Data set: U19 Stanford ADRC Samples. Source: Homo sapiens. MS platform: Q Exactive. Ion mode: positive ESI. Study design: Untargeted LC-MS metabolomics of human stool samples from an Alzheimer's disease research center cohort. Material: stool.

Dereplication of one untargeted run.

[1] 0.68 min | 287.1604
{"peaks": {"98.0602": [4, "C5H8NO+"], "116.0709": [7, "C5H10NO2+"], "126.0916": [8, "C7H12NO+"], "144.1022": [20, "C7H14NO2+"], "152.0708": [3, "C8H10NO2+"], "154.0864": [12, "C8H12NO2+"], "172.0970": [4, "C8H14NO3+"], "269.1497": [5, "C13H21N2O4+ (H2O lost)"], "270.1442": 6, "287.1603": [100, "precursor"]}}
Result: Ion C13H23N2O5+, likely [M+H]+ of C13H22N2O5; structure open.

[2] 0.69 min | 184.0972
{"peaks": {"55.0548": [14, "C4H7+"], "84.0445": [37, "C4H6NO+"], "84.9599": 13, "101.0599": [28, "C5H9O2+ (C4H5NO lost)"], "113.9639": 12, "125.0236": [23, "C6H5O3+ (C3H9N lost)"], "138.0917": [100, "C8H12NO+ (CH2O2 lost)"], "139.0951": 12, "166.0865": [30, "C9H12NO2+ (H2O lost)"], "184.0972": [14, "precursor"]}}
Result: Composition C9H14NO3+; not identified further.

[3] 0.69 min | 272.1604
{"peaks": {"70.0654": [15, "C4H8N+"], "72.0811": [11, "C4H10N+"], "87.0442": [14, "C4H7O2+"], "116.0708": [100, "C5H10NO2+"], "127.0393": [11, "C6H7O3+"], "129.1024": [39, "C6H13N2O+"], "153.0660": [41, "C7H9N2O2+"], "171.0766": [74, "C7H11N2O3+"], "227.1027": [23, "C10H15N2O4+ (C2H7N lost)"], "272.1603": [31, "precursor"]}}
Result: Ion C12H22N3O4+, likely [M+H]+ of C12H21N3O4; structure open. Class: Carboxylic acids and derivatives.
Ranked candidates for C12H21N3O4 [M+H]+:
  0.13 Gly-Val-Pro, CC(C)C(NC(=O)CN)C(=O)N1CCCC1C(=O)O
  0.04 CCC(C)C(NC(N)=O)C(=O)N1CCCC1C(=O)O (in silico)
  0.83 other

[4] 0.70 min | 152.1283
{"peaks": {"59.0496": [100, "C3H7O+ (C3H11NO2 lost)"], "91.0542": 7, "101.0252": 5, "102.0219": 5, "109.0763": 4, "117.0913": [8, "C6H13O2+ (H2O + NH3 lost)"], "124.0760": 9, "128.0195": 9, "129.0200": 8, "130.0171": 11}}
Result: Ion C6H18NO3+, likely [M+NH4]+ of C6H14O3; structure open. Class: Organooxygen compounds.
Ranked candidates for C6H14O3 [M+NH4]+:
  0.12 poly(propylene glycol) macromolecule, CC(O)COC(C)CO
  0.07 1,1'-oxydi-2-propanol, CC(O)COCC(C)O
  0.81 other

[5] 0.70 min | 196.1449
{"peaks": {"57.0703": 3, "85.0649": 2, "95.0604": [100, "C5H7N2+"], "96.0637": 5, "112.0870": [57, "C5H10N3+ (C5H8O lost)"], "113.0903": 3, "178.1340": [17, "C10H16N3+ (H2O lost)"], "179.1375": 2, "196.1448": [52, "precursor"]}}
Result: Composition C10H18N3O+; not identified further. Class: Fatty Acyls.

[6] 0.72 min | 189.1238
{"peaks": {"75.0556": 4, "86.0966": [100, "C5H12N+"], "87.0999": 6, "95.0856": 4, "130.1230": [10, "C7H16NO+ (CHNO2 lost)"], "132.1022": [70, "C6H14NO2+ (C2H3NO lost)"], "133.1056": 5, "143.1182": [49, "C7H15N2O+ (CH2O2 lost)"], "144.1214": 5, "189.1237": [4, "precursor"]}}
Result: Composition C8H17N2O3+; not identified further. Class: Carboxylic acids and derivatives.

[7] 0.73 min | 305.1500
{"peaks": {"55.0548": [31, "C4H7+"], "83.0493": [15, "C5H7O+"], "86.0965": [24, "C5H12N+"], "101.0599": [61, "C5H9O2+"], "127.0504": [18, "C5H7N2O2+"], "132.1022": [18, "C6H14NO2+"], "187.0870": [77, "C11H11N2O+"], "188.0903": 9, "205.0974": [18, "C11H13N2O2+"], "305.1495": [100, "precursor"]}}
Result: Best ion formula, uncertain: C16H21N2O4+.

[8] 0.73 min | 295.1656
{"peaks": {"84.0810": [29, "C5H10N+"], "86.0966": [6, "C5H12N+"], "88.0758": [4, "C4H10NO+"], "96.0445": [11, "C5H6NO+"], "130.0866": [37, "C6H12NO2+"], "179.0819": [5, "C9H11N2O2+"], "200.1285": [6, "C10H18NO3+ (C5H5NO lost)"], "225.1235": [5, "C11H17N2O3+ (C4H6O lost)"], "233.1395": 4, "295.1654": [100, "precursor"]}}
Result: Composition C15H23N2O4+; not identified further. Class: Carboxylic acids and derivatives.

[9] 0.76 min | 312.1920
{"peaks": {"95.0605": [24, "C5H7N2+"], "101.0599": [12, "C5H9O2+"], "193.0977": [9, "C10H13N2O2+"], "195.1134": [40, "C10H15N2O2+"], "196.1450": [18, "C10H18N3O+"], "211.1081": [35, "C10H15N2O3+"], "213.1237": [15, "C10H17N2O3+ (C5H9NO lost)"], "228.1346": [15, "C10H18N3O3+ (C5H8O lost)"], "294.1818": [11, "C15H24N3O3+ (H2O lost)"], "312.1920": [100, "precursor"]}}
Result: Best ion formula, uncertain: C15H26N3O4+.

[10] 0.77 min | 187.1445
{"peaks": {"60.0449": [2, "C2H6NO+"], "72.0447": [6, "C3H6NO+"], "86.0965": [65, "C5H12N+"], "87.0999": 4, "128.1072": [84, "C7H14NO+ (*CCCCCNC(C)=O)"], "129.1105": 6, "145.1338": [100, "C7H17N2O+ (C2H2O lost)"], "146.1370": 7, "169.1337": [3, "C9H17N2O+ (H2O lost)"], "187.1445": [26, "precursor"]}}
Result: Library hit: N-(5-acetamidopentyl)acetamide; C9H18N2O2; [M+H]+; CC(=O)NCCCCCNC(C)=O. (Organic acids and derivatives > Carboxylic acids and derivatives)

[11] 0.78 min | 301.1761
{"peaks": {"86.0965": [5, "C5H12N+"], "101.0599": [12, "C5H9O2+"], "138.0917": [7, "C8H12NO+"], "156.1021": [4, "C8H14NO2+"], "158.0926": 4, "166.0864": [8, "C9H12NO2+"], "174.1127": [5, "C8H16NO3+"], "184.0972": [21, "C9H14NO3+"], "185.1652": [4, "C10H21N2O+"], "301.1759": [100, "precursor"]}}
Result: Composition C14H25N2O5+; not identified further.

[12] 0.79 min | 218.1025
{"peaks": {"71.0495": [10, "C4H7O+"], "84.0446": [35, "C4H6NO+"], "102.0551": [23, "C4H8NO2+"], "127.0393": [5, "C6H7O3+ (C3H9NO2 lost)"], "130.0502": [100, "C5H8NO3+ (C4H8O2 lost)"], "131.0535": 6, "148.0607": [58, "C5H10NO4+ (C4H6O lost)"], "172.1333": 4, "185.0812": 7, "199.1163": 6}}
Result: Ion C9H16NO5+, likely [M+H]+ of C9H15NO5; structure open. Class: Carboxylic acids and derivatives.
Ranked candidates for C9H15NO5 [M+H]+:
  0.43 2-(butanoylamino)pentanedioic acid, CCCC(=O)NC(CCC(=O)O)C(=O)O
  0.57 other

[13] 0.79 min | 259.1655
{"peaks": {"55.0548": [4, "C4H7+"], "74.0968": [8, "C4H12N+"], "86.0966": [11, "C5H12N+"], "101.0599": [29, "C5H9O2+"], "121.0650": [9, "C8H9O+"], "132.1021": [8, "C6H14NO2+"], "197.1289": [8, "C10H17N2O2+ (C2H6O2 lost)"], "198.1130": [5, "C10H16NO3+ (C2H7NO lost)"], "243.1342": [6, "C11H19N2O4+ (CH4 lost)"], "259.1654": [100, "precursor"]}}
Result: Composition C12H23N2O4+; not identified further. Class: Carboxylic acids and derivatives.

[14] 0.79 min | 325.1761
{"peaks": {"70.0655": [7, "C4H8N+"], "84.0809": [32, "C5H10N+"], "101.0598": [5, "C5H9O2+"], "108.0444": [6, "C6H6NO+"], "126.0553": [13, "C6H8NO2+"], "127.0392": [6, "C6H7O3+"], "130.0866": [43, "C6H12NO2+"], "180.1022": [8, "C10H14NO2+"], "200.1285": [5, "C10H18NO3+"], "325.1759": [100, "precursor"]}}
Result: Best ion formula, uncertain: C16H25N2O5+.

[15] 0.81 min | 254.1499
{"peaks": {"148.1122": [15, "C10H14N+"], "167.1181": [8, "C9H15N2O+ (C3H5NO2 lost)"], "175.1233": [8, "C11H15N2+ (CH5NO3 lost)"], "194.1292": [11, "C10H16N3O+ (C2H4O2 lost)"], "195.1133": [100, "C10H15N2O2+ (C2H5NO lost)"], "196.1165": 9, "212.1396": [11, "C10H18N3O2+ (C2H2O lost)"], "219.1128": [7, "C12H15N2O2+ (H2O + NH3 lost)"], "237.1233": [16, "C12H17N2O3+ (NH3 lost)"], "254.1497": [50, "precursor"]}}
Result: Composition C12H20N3O3+; not identified further. Class: Carboxylic acids and derivatives.

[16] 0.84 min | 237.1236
{"peaks": {"55.0548": [26, "C4H7+"], "84.0809": [16, "C5H10N+"], "101.0599": [50, "C5H9O2+"], "132.0481": 22, "137.1077": [62, "C8H13N2+"], "138.0554": [23, "C7H8NO2+ (C5H9NO lost)"], "148.1123": [90, "C10H14N+ (C2H3NO3 lost)"], "158.0966": [19, "C11H12N+ (CH5NO3 lost)"], "175.1233": [100, "C11H15N2+ (CH2O3 lost)"], "192.0663": [19, "C10H10NO3+ (C2H7N lost)"]}}
Result: Composition C12H17N2O3+; not identified further.

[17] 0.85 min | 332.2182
{"peaks": {"72.0811": [90, "C4H10N+"], "84.0809": [9, "C5H10N+"], "86.0965": [100, "C5H12N+"], "149.0599": [48, "C9H9O2+"], "185.1652": [87, "C10H21N2O+"], "186.1239": [11, "C8H16N3O2+"], "186.1684": 12, "213.1598": [37, "C11H21N2O2+"], "215.1395": [13, "C10H19N2O3+"], "314.2084": [10, "C15H28N3O4+ (H2O lost)"]}}
Result: Ion C15H30N3O5+, likely [M+H]+ of C15H29N3O5; structure open.
Ranked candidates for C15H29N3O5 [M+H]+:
  0.09 Leu-Val-Thr, CC(C)CC(N)C(=O)NC(C(=O)NC(C(=O)O)C(C)O)C(C)C
  0.03 Ile-Val-Thr, CCC(C)C(N)C(=O)NC(C(=O)NC(C(=O)O)C(C)O)C(C)C
  0.88 other

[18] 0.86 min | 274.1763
{"peaks": {"70.0655": 3, "72.0811": [34, "C4H10N+"], "84.0809": 3, "118.0864": [12, "C5H12NO2+"], "129.1025": [100, "C6H13N2O+"], "130.0866": 3, "130.1058": 7, "130.1231": 3, "157.0973": [22, "C7H13N2O2+"], "158.1004": 2}}
Result: Ion C12H24N3O4+, likely [M+H]+ of C12H23N3O4; structure open.
Ranked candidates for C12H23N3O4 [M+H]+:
  0.45 Gly-Val-Val, CC(C)C(NC(=O)C(NC(=O)CN)C(C)C)C(=O)O
  0.05 Val-Gly-Val, CC(C)C(N)C(=O)NCC(=O)NC(C(=O)O)C(C)C
  0.50 other

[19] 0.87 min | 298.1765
{"peaks": {"70.0654": [33, "C4H8N+"], "84.0809": [7, "C5H10N+"], "86.0965": [6, "C5H12N+"], "101.0599": [6, "C5H9O2+"], "114.0665": [6, "C4H8N3O+"], "116.0707": [6, "C5H10NO2+"], "185.0925": [7, "C8H13N2O3+"], "280.1180": 10, "280.1657": [21, "C14H22N3O3+ (H2O lost)"], "298.1765": [100, "precursor"]}}
Result: Composition C14H24N3O4+; not identified further.

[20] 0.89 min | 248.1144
{"peaks": {"70.0655": [10, "C4H8N+"], "72.0811": [9, "C4H10N+"], "80.0497": [10, "C5H6N+"], "116.0708": [9, "C5H10NO2+"], "118.0864": 10, "152.0708": [12, "C8H10NO2+ (C3H4N4 lost)"], "156.1021": 11, "230.1037": [11, "C11H12N5O+ (H2O lost)"], "231.1136": 10, "248.1144": [100, "precursor"]}}
Result: Best ion formula, uncertain: C11H14N5O2+.

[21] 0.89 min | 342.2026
{"peaks": {"95.0605": [5, "C5H7N2+"], "101.0599": [5, "C5H9O2+"], "110.0715": [45, "C5H8N3+"], "111.0555": [9, "C5H7N2O+"], "112.0872": [5, "C5H10N3+"], "116.0709": [13, "C5H10NO2+"], "156.0769": [18, "C6H10N3O2+"], "211.1079": 6, "296.1971": [24, "C15H26N3O3+ (CH2O2 lost)"], "342.2027": [100, "precursor"]}}
Result: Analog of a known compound (CCCCCCCCC(=O)NC(Cc1c[nH]cn1)C(=O)O); mass difference +46.0055, +CH2O2. (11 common, 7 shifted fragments) Likely C16H27N3O5, observed as [M+H]+. Treat the relationship as a lead only.

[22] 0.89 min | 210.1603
{"peaks": {"105.0337": [7, "C7H5O+"], "109.0762": [100, "C6H9N2+"], "110.0603": [5, "C6H8NO+"], "111.0919": [6, "C6H11N2+ (C5H9NO lost)"], "126.1029": [42, "C6H12N3+ (C5H8O lost)"], "149.0600": 26, "167.0705": 26, "181.0862": 10, "192.1498": [10, "C11H18N3+ (H2O lost)"], "210.1604": [54, "precursor"]}}
Result: Ion C11H20N3O+, likely [M+H]+ of C11H19N3O; structure open. Class: Fatty Acyls.

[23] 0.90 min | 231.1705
{"peaks": {"55.0547": [4, "C4H7+"], "72.0811": [100, "C4H10N+"], "73.0844": 4, "80.0497": 7, "86.0965": [94, "C5H12N+"], "87.0999": 5, "132.1022": [8, "C6H14NO2+ (C5H9NO lost)"], "152.0708": 9, "185.1652": [6, "C10H21N2O+ (CH2O2 lost)"], "231.1704": [10, "precursor"]}}
Result: ValylIsoleucine, C11H22N2O3, [M+H]+, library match (level 2). SMILES N(C(=O)C(N)C(C)C)C(C(=O)O)C(C)CC Regioisomers cannot be ruled out by MS2. (Carboxylic acids and derivatives)

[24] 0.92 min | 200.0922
{"peaks": {"95.0493": [12, "C6H7O+"], "109.0651": [11, "C7H9O+ (C2H5NO3 lost)"], "112.0759": [12, "C6H10NO+ (C3H4O3 lost)"], "123.0443": [23, "C7H7O2+ (C2H7NO2 lost)"], "128.9510": 11, "137.0601": [47, "C8H9O2+ (CH5NO2 lost)"], "156.1021": [25, "C8H14NO2+ (CO2 lost)"], "165.0549": [100, "C9H9O3+ (H2O + NH3 lost)"], "183.0656": [85, "C9H11O4+ (NH3 lost)"], "200.0923": [17, "precursor"]}}
Result: Composition C9H14NO4+; not identified further.

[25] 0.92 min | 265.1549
{"peaks": {"55.0548": [4, "C4H7+"], "59.0496": 1, "83.0493": [1, "C5H7O+"], "101.0598": [5, "C5H9O2+"], "122.0715": 2, "123.0919": 1, "164.1073": 1, "165.1025": [23, "C9H13N2O+"], "166.1057": 2, "265.1548": [100, "precursor"]}}
Result: Composition C14H21N2O3+; not identified further.

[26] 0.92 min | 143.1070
{"peaks": {"55.0548": [15, "C4H7+ (C4H8O2 lost)"], "71.0495": [100, "C4H7O+ (C4H8O lost)"], "73.0651": [15, "C4H9O+ (C4H6O lost)"], "83.0857": [13, "C6H11+ (C2H4O2 lost)"], "84.9599": 41, "85.0649": [52, "C5H9O+ (C3H6O lost)"], "97.1013": [26, "C7H13+ (CH2O2 lost)"], "107.0857": [62, "C8H11+ (2 H2O lost)"], "125.0964": [44, "C8H13O+ (H2O lost)"], "143.1070": [19, "precursor"]}}
Result: Composition C8H15O2+; not identified further.

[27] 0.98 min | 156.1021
{"peaks": {"97.0649": [9, "C6H9O+ (C2H5NO lost)"], "100.0757": [3, "C5H10NO+ (C3H4O lost)"], "106.9921": 5, "111.0443": [3, "C6H7O2+ (C2H7N lost)"], "111.0806": [7, "C7H11O+ (CH3NO lost)"], "112.0759": [10, "C6H10NO+ (C2H4O lost)"], "125.0028": 5, "138.0917": [6, "C8H12NO+ (H2O lost)"], "139.0757": [11, "C8H11O2+ (NH3 lost)"], "156.1021": [100, "precursor"]}}
Result: Composition C8H14NO2+; not identified further. Possibly an in-source product of 24.

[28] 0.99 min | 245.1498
{"peaks": {"72.0447": [11, "C3H6NO+"], "86.0966": [48, "C5H12N+"], "100.0393": [8, "C4H6NO2+"], "128.1073": [92, "C7H14NO+"], "145.1338": [17, "C7H17N2O+"], "168.1021": [19, "C9H14NO2+ (C2H7NO2 lost)"], "185.1288": [62, "C9H17N2O2+ (C2H4O2 lost)"], "227.1392": [100, "C11H19N2O3+ (H2O lost)"], "228.1426": 12, "245.1495": [13, "precursor"]}}
Result: Ion C11H21N2O4+, likely [M+H]+ of C11H20N2O4; structure open. Class: Fatty Acyls.
Ranked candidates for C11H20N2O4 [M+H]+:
  0.22 CC(=O)NCCCCCNC(=O)CCC(=O)O (in silico)
  0.78 other

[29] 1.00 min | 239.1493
{"peaks": {"89.0598": [100, "C4H9O2+"], "90.0632": 5, "121.0651": 3, "133.0863": [39, "C6H13O3+"], "134.0895": 3, "151.0968": 3, "177.1124": 3, "193.1341": 5, "195.1232": 2, "239.1495": [6, "precursor"]}}
Result: Composition C10H23O6+; not identified further. Class: Organooxygen compounds. Possibly formed in the source.

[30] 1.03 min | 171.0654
{"peaks": {"83.0493": [8, "C5H7O+ (C3H4O3 lost)"], "97.0649": [90, "C6H9O+ (C2H2O3 lost)"], "111.0443": [68, "C6H7O2+ (C2H4O2 lost)"], "125.0600": [100, "C7H9O2+ (CH2O2 lost)"], "126.0917": 23, "130.9668": 9, "143.0705": [8, "C7H11O3+ (CO lost)"], "148.9772": 12, "153.0548": [17, "C8H9O3+ (H2O lost)"], "154.0865": 43}}
Result: Ion C8H11O4+, likely [M+H]+ of C8H10O4; structure open.

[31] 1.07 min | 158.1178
{"peaks": {"55.9349": 2, "82.0653": 2, "106.9921": 2, "112.1123": [12, "C7H14N+ (CH2O2 lost)"], "113.9639": 9, "125.0028": 2, "128.9511": 3, "140.1074": [100, "C8H14NO+ (H2O lost)"], "141.1106": 9, "158.1178": [35, "precursor"]}}
Result: Composition C8H16NO2+; not identified further.

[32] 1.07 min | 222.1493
{"peaks": {"55.0548": [15, "C4H7+"], "58.0657": [16, "C3H8N+"], "101.0599": [27, "C5H9O2+"], "119.0495": [14, "C8H7O+"], "120.0811": [34, "C8H10N+"], "122.0967": [60, "C8H12N+"], "166.0865": [22, "C9H12NO2+ (C4H8 lost)"], "177.1025": 8, "178.1230": [12, "C11H16NO+ (C2H4O lost)"], "222.1494": [100, "precursor"]}}
Result: Composition C13H20NO2+; not identified further.

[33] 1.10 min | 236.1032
{"peaks": {"84.0446": [4, "C4H6NO+"], "87.0442": [3, "C4H7O2+"], "114.0552": [8, "C5H8NO2+"], "142.0502": [17, "C6H8NO3+ (C5H6N2 lost)"], "150.0665": [6, "C7H8N3O+ (C4H6O2 lost)"], "190.0979": [4, "C10H12N3O+ (CH2O2 lost)"], "192.0660": [6, "C10H10NO3+ (CH4N2 lost)"], "218.0927": [62, "C11H12N3O2+ (H2O lost)"], "219.0965": 7, "236.1032": [100, "precursor"]}}
Result: Ion C11H14N3O3+, likely [M+H]+ of C11H13N3O3; structure open.
Ranked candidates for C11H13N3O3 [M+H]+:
  0.17 4-[(2-oxo-1,3-dihydrobenzimidazol-5-yl)amino]butanoic acid, O=C(O)CCCNc1ccc2[nH]c(=O)[nH]c2c1
  0.83 other

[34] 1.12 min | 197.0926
{"peaks": {"87.0442": [11, "C4H7O2+"], "136.0761": [100, "C8H10NO+ (CH3NO2 lost)"], "137.0794": 10, "151.0868": [6, "C8H11N2O+ (CH2O2 lost)"], "154.0865": [25, "C8H12NO2+ (HNCO lost)"], "162.0550": [16, "C9H8NO2+ (H2O + NH3 lost)"], "179.0817": [7, "C9H11N2O2+ (H2O lost)"], "180.0659": [10, "C9H10NO3+ (NH3 lost)"], "180.1135": 51, "197.0925": [12, "precursor"]}}
Result: Composition C9H13N2O3+; not identified further.

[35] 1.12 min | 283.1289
{"peaks": {"89.0598": [25, "C4H9O2+"], "95.0606": [21, "C5H7N2+"], "112.0872": 49, "114.0553": [25, "C5H8NO2+"], "124.0873": 22, "133.0863": [19, "C6H13O3+"], "142.0502": [100, "C6H8NO3+"], "238.0714": [53, "C11H12NO5+ (C2H7N lost)"], "239.1492": 19, "283.1292": [31, "precursor"]}}
Result: Composition C13H19N2O5+; not identified further.

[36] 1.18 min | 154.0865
{"peaks": {"81.0702": [66, "C6H9+ (C2H3NO2 lost)"], "93.0699": [49, "C7H9+ (CH3NO2 lost)"], "95.0493": [76, "C6H7O+ (C2H5NO lost)"], "95.0856": [68, "C7H11+ (CHNO2 lost)"], "109.0651": [61, "C7H9O+ (CH3NO lost)"], "109.1015": 48, "112.0759": [79, "C6H10NO+ (C2H2O lost)"], "113.9640": 60, "137.0601": [54, "C8H9O2+ (NH3 lost)"], "154.0865": [100, "precursor"]}}
Result: Composition C8H12NO2+; not identified further.

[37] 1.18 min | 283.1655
{"peaks": {"55.0547": [4, "C4H7+"], "83.0606": [13, "C4H7N2+"], "89.0599": 1, "101.0599": [7, "C5H9O2+"], "142.0502": [1, "C6H8NO3+"], "165.1025": [1, "C9H13N2O+"], "177.1024": [1, "C10H13N2O+"], "183.1132": [19, "C9H15N2O2+"], "184.1167": 1, "283.1655": [100, "precursor"]}}
Result: Best ion formula, uncertain: C14H23N2O4+.
Ranked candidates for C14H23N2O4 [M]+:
  0.16 Cc1n(CCCCC(=O)O)cc[n+]1CCCCC(=O)O (in silico)
  0.84 other

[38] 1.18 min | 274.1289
{"peaks": {"55.0547": [8, "C4H7+"], "101.0599": [22, "C5H9O2+"], "156.0655": [7, "C7H10NO3+"], "156.1021": [12, "C8H14NO2+"], "196.0973": [17, "C10H14NO3+ (C2H6O3 lost)"], "214.1079": [6, "C10H16NO4+ (C2H4O2 lost)"], "232.1183": [8, "C10H18NO5+ (C2H2O lost)"], "238.1075": [13, "C12H16NO4+ (2 H2O lost)"], "256.1181": [30, "C12H18NO5+ (H2O lost)"], "274.1288": [100, "precursor"]}}
Result: Composition C12H20NO6+; not identified further.
